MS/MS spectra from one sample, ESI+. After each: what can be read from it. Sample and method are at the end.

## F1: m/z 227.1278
55.018=80 "C3H3O+ loss of C9H16O3";55.054=185 "C4H7+ loss of C8H12O4";67.054=163 "C5H7+ loss of C7H12O4";69.070=119 "C5H9+ loss of C7H10O4";79.054=260 "C6H7+ loss of C6H12O4";81.070=261 "C6H9+ loss of C6H10O4";83.049=87 "C5H7O+ loss of C7H12O3";83.085=155 "C6H11+ loss of C6H8O4";93.070=422 "C7H9+ loss of C5H10O4";95.049=87 "C6H7O+ loss of C6H12O3";
95.085=528 "C7H11+ loss of C5H8O4";97.065=79 "C6H9O+ loss of C6H10O3";99.044=78 "C5H7O2+ loss of C7H12O2";105.070=77 "C8H9+ loss of C4H10O4";107.049=117 "C7H7O+ loss of C5H12O3";107.085=351 "C8H11+ loss of C4H8O4";109.101=60 "C8H13+ loss of C4H6O4";117.070=97 "C9H9+ loss of C3H10O4";119.085=124 "C9H11+ loss of C3H8O4";121.065=80 "C8H9O+ loss of C4H10O3";
121.101=219 "C9H13+ loss of C3H6O4";135.117=740 "C10H15+ loss of C2H4O4";145.101=389 "C11H13+ loss of CH6O4";163.112=999 "C11H15O+ loss of CH2O2 + H2O";167.107=118;181.122=209 "C11H17O2+ loss of CH2O2";209.117=84;227.128=760 "C12H19O4+ (precursor)"
Result: Level 3: related to FA 12:2;O2, with -H2 (-2.0157 Da). Formula C12H18O4, [M+H]+. The formula is firmer than the structure. Observed at 6.4 min.

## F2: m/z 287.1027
81.070=145 "C6H9+";91.054=92 "C7H7+ loss of C8H8N2O4";93.070=103 "C7H9+ loss of C8H6N2O4";104.070=101;131.085=103 "C10H11+ loss of C5H4N2O4";143.085=94 "C11H11+ loss of C4H4N2O4";145.101=89 "C11H13+ loss of C4H2N2O4";159.080=136 "C11H11O+ loss of C4H4N2O3";159.117=118 "C12H15+ loss of C3N2O4";161.096=99 "C11H13O+ loss of C4H2N2O3";
173.095=97 "C12H13O+ loss of C3H2N2O3";176.107=301;185.096=102 "C13H13O+ loss of C2H2N2O3";187.123=340 "C12H15N2+ loss of C3O4";188.106=99 "C12H14NO+ loss of C3HNO3";213.102=217 "C13H13N2O+ loss of C2H2O3";215.118=214 "C13H15N2O+ loss of C2O3";216.101=167 "C13H14NO2+ loss of C2HNO2";227.107=114;227.143=89;
241.097=89 "C14H13N2O2+ loss of CH2O2";241.159=90;243.113=760 "C14H15N2O2+ loss of CO2";251.143=94;261.123=291;269.129=160;269.153=154;287.103=999 "C15H15N2O4+ (precursor)"
Result: The ion is C15H15N2O4+. Observed at 6.4 min.

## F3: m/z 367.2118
70.065=43;81.069=74;95.085=73;105.069=43 "C8H9+";107.085=56 "C8H11+";109.101=53 "C8H13+";119.085=46 "C9H11+";121.101=54 "C9H13+";123.080=42 "C8H11O+";125.096=58;
133.064=49;133.101=55 "C10H13+";135.116=41 "C10H15+";145.101=60 "C11H13+";159.116=43 "C12H15+";161.096=45;163.111=51 "C11H15O+";187.111=46;189.127=59;257.189=49;
275.200=175 "C18H27O2+ loss of C2H4O4";285.184=94 "C19H25O2+ loss of CH6O4";303.195=363 "C19H27O3+ loss of CH2O2 + H2O";319.190=170;321.205=392 "C19H29O4+ loss of CH2O2";331.190=79 "C20H27O4+ loss of 2 H2O";349.200=715 "C20H29O5+ loss of H2O";367.208=999 "C20H31O6+ (precursor)"
Result: Level 3: related to the [M+H]+ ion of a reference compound, C=CC1(C)CC(O)C2(CCC3C(C)(C(=O)O)CCCC3(C)C2=O)C1, with +O2 (+31.9898 Da). That gives C20H30O6 ([M+H]+). The formula is firmer than the structure. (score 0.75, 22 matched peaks). Observed at 6.4 min.

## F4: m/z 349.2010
81.069=39 "C6H9+";93.070=41 "C7H9+";95.085=75 "C7H11+";97.064=40 "C6H9O+";105.070=42 "C8H9+";107.085=52 "C8H11+";109.101=52 "C8H13+";119.085=64 "C9H11+";121.101=50 "C9H13+";131.085=44 "C10H11+";
133.101=66 "C10H13+";145.101=73 "C11H13+";147.116=68 "C11H15+";159.116=50 "C12H15+ loss of C8H14O5";161.096=51 "C11H13O+ loss of C9H16O4";187.111=38 "C13H15O+ loss of C7H14O4";189.127=55 "C13H17O+ loss of C7H12O4";224.049=49;239.179=40 "C18H23+ loss of C2H6O5";257.190=78 "C18H25O+ loss of C2H4O4";
275.200=45 "C18H27O2+ loss of C2H2O3";285.184=64 "C19H25O2+ loss of CH2O2 + H2O";303.195=199 "C19H27O3+ loss of CH2O2";313.179=39 "C20H25O3+ loss of 2 H2O";319.189=43 "C19H27O4+ loss of CH2O";321.206=171 "C19H29O4+ loss of CO";331.190=67 "C20H27O4+ loss of H2O";349.198=999 "C20H29O5+ (precursor)"
Result: The ion is C20H29O5+. Observed at 6.4 min.

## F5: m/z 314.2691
69.070=17;71.085=35;81.070=20;83.085=19;84.044=41 "C4H6NO+";86.096=56 "C5H12N+";93.070=12;95.085=22;99.044=14;99.080=16;
100.112=999 "C6H14N+";114.127=321 "C7H16N+";121.101=13;130.050=39;144.138=13;153.091=15;156.065=143;159.080=15;173.096=12;182.154=34;
196.170=12;200.164=49 "C11H22NO2+ loss of C7H14O";213.102=12;214.180=21;219.101=12;286.118=19;296.238=16;314.270=72 "C18H36NO3+ (precursor)"
Result: The ion is C18H36NO3+. Observed at 6.4 min.

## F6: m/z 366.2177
67.054=8;70.065=23 "C4H8N+";94.065=18 "C6H8N+";95.085=18 "C7H11+";99.080=6;107.085=8;109.101=12 "C8H13+";119.060=35 "C7H7N2+";119.086=8;125.096=7;
132.081=12 "C9H10N+";134.060=59 "C8H8NO+";150.091=12 "C9H12NO+";180.096=10;195.092=23 "C13H11N2+ loss of C9H17NO2";212.118=225 "C13H14N3+ loss of C9H14O2";230.154=7;250.134=14 "C16H16N3+ loss of C6H12O2";252.160=6;274.188=13;
310.144=19;330.243=7;334.101=12;334.165=7;348.181=10;348.208=31;348.254=13;366.218=999 "C22H28N3O2+ (precursor)"
Result: Likely formula C22H27N3O2 ([M+H]+, ion C22H28N3O2+). Likely class: Benzene and substituted derivatives. Observed at 6.5 min.

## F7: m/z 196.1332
51.940=35;67.054=29 "C5H7+ loss of C6H11NO2";69.070=51 "C5H9+ loss of C6H9NO2";70.028=108 "C3H4NO+ loss of C8H14O";71.049=25 "C4H7O+ loss of C7H11NO";72.937=24;85.945=25;90.947=26;92.966=23;95.085=22 "C7H11+ loss of C4H7NO2";
103.956=24;109.101=354 "C8H13+ loss of C3H5NO2";110.060=17 "C6H8NO+ loss of C5H10O";110.977=34;113.963=60;126.972=60;131.951=29;131.974=34;136.076=30 "C8H10NO+ loss of C3H8O";138.091=23 "C8H12NO+ loss of C3H6O";
144.982=24;149.961=74;154.122=46 "C9H16NO+ loss of C2H2O";167.972=16;168.138=97 "C10H18NO+ loss of CO";172.977=22;178.122=19 "C11H16NO+ loss of H2O";196.133=999 "C11H18NO2+ (precursor)"
Result: The ion is C11H18NO2+. Observed at 6.5 min.

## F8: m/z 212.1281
55.054=57 "C4H7+ loss of C7H11NO3";59.049=45 "C3H7O+ loss of C8H11NO2";67.054=61 "C5H7+ loss of C6H11NO3";68.049=108 "C4H6N+ loss of C7H12O3";69.070=220 "C5H9+ loss of C6H9NO3";71.049=103 "C4H7O+ loss of C7H11NO2";82.065=68 "C5H8N+ loss of C6H10O3";84.044=316 "C4H6NO+ loss of C7H12O2";84.080=49 "C5H10N+ loss of C6H8O3";86.060=359 "C4H8NO+ loss of C7H10O2";
86.096=312 "C5H12N+ loss of C6H6O3";94.065=48 "C6H8N+ loss of C5H10O3";95.049=56 "C6H7O+ loss of C5H11NO2";96.044=363 "C5H6NO+ loss of C6H12O2";98.060=57 "C5H8NO+ loss of C6H10O2";101.059=110 "C5H9O2+ loss of C6H9NO";110.060=84 "C6H8NO+ loss of C5H10O2";116.070=60 "C5H10NO2+ loss of C6H8O";119.060=79;124.112=221 "C8H14N+ loss of C3H4O3";
128.070=410 "C6H10NO2+ loss of C5H8O";152.070=74 "C8H10NO2+ loss of C3H8O";152.107=772 "C9H14NO+ loss of C2H4O2";154.123=86 "C9H16NO+ loss of C2H2O2";156.065=118 "C7H10NO3+ loss of C4H8";170.190=53;184.133=999 "C10H18NO2+ loss of CO";212.128=112 "C11H18NO3+ (precursor)"
Result: The ion is C11H18NO3+. Observed at 6.5 min.

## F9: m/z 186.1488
55.054=116 "C4H7+ loss of C6H13NO2";56.049=707 "C3H6N+ loss of C7H14O2";59.940=72;67.054=310 "C5H7+ loss of C5H13NO2";69.070=216 "C5H9+ loss of C5H11NO2";70.065=44 "C4H8N+ loss of C6H12O2";81.070=81 "C6H9+ loss of C4H11NO2";83.085=37;85.065=33;91.054=140 "C7H7+ loss of C3H13NO2";
93.070=123 "C7H9+ loss of C3H11NO2";95.085=185 "C7H11+ loss of C3H9NO2";100.967=215;109.101=349 "C8H13+ loss of C2H7NO2";111.117=39;116.962=49;117.970=54;117.980=47;118.967=43;118.977=112;
119.085=127 "C9H11+ loss of CH9NO2";119.975=63;126.128=31;136.112=83 "C9H14N+ loss of CH6O2";137.096=124 "C9H13O+ loss of CH7NO";154.123=999 "C9H16NO+ loss of CH4O";168.138=123 "C10H18NO+ loss of H2O";186.149=535 "C10H20NO2+ (precursor)"
Result: The ion is C10H20NO2+. Observed at 6.6 min.

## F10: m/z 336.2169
69.070=12;81.070=12;85.028=65 "C4H5O2+";95.013=23 "C5H3O2+";99.044=18 "C5H7O2+";107.085=15 "C8H11+";113.023=28 "C5H5O3+";135.080=14 "C9H11O+";145.049=286 "C6H9O4+ loss of C13H21N";161.096=12;
178.159=26 "C12H20N+ loss of C7H10O4";180.102=19 "C10H14NO2+ loss of C9H16O2";192.174=317 "C13H22N+ loss of C6H8O4";206.190=31 "C14H24N+ loss of C5H6O4";230.117=18;258.112=67;258.184=13 "C17H24NO+ loss of C2H6O3";276.196=12;286.107=19;290.175=14 "C17H24NO3+ loss of C2H6O";
300.159=19;304.118=61;304.191=77 "C18H26NO3+ loss of CH4O";318.170=22;318.206=64 "C19H28NO3+ loss of H2O";318.243=44;321.172=11;336.217=999 "C19H30NO4+ (precursor)"
Result: Ion formula probably C19H30NO4+. Observed at 6.6 min.

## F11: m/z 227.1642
55.054=10;67.054=75 "C5H7+ loss of C8H16O3";69.070=66 "C5H9+ loss of C8H14O3";71.049=157 "C4H7O+ loss of C9H16O2";81.070=39;83.049=38;85.065=55 "C5H9O+ loss of C8H14O2";91.054=11;93.070=108 "C7H9+ loss of C6H14O3";95.085=34;
97.065=23;105.070=33;107.085=134 "C8H11+ loss of C5H12O3";109.101=999 "C8H13+ loss of C5H10O3";121.101=143 "C9H13+ loss of C4H10O3";123.117=14;127.112=139 "C8H15O+ loss of C5H8O2";131.085=24;133.101=226 "C10H13+ loss of C3H10O3";135.080=35;
139.112=14;145.101=13;147.117=41 "C11H15+ loss of C2H8O3";149.132=228 "C11H17+ loss of C2H6O3";151.112=37;173.132=90 "C13H17+ loss of 3 H2O";191.143=107 "C13H19O+ loss of 2 H2O";209.154=26
Result: The ion is C13H23O3+. Observed at 6.6 min.

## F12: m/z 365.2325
81.070=160 "C6H9+";93.070=103 "C7H9+";95.085=146 "C7H11+";97.076=168;99.044=145 "C5H7O2+";107.085=117 "C8H11+";109.065=206 "C7H9O+";109.101=137 "C8H13+";111.080=120 "C7H11O+";119.085=201 "C9H11+";
121.101=95 "C9H13+";123.080=135 "C8H11O+";133.101=145 "C10H13+";135.080=154 "C9H11O+";137.096=101 "C9H13O+";145.101=97 "C11H13+";147.080=129 "C10H11O+";149.096=121 "C10H13O+";161.096=236 "C11H13O+";165.091=91 "C10H13O2+";
175.111=116 "C12H15O+ loss of C9H18O4";245.190=180 "C17H25O+ loss of C4H8O4";255.174=107 "C18H23O+ loss of C3H10O4";273.185=999 "C18H25O2+ loss of C3H8O3";291.196=118 "C18H27O3+ loss of C3H6O2";347.185=285;347.222=145 "C21H31O4+ loss of H2O";365.232=440 "C21H33O5+ (precursor)"
Result: The ion is C21H33O5+. Observed at 6.6 min.

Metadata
Acquired on: Orbitrap Fusion Lumos
Method: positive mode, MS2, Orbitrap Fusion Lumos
Material: algal extract
Project: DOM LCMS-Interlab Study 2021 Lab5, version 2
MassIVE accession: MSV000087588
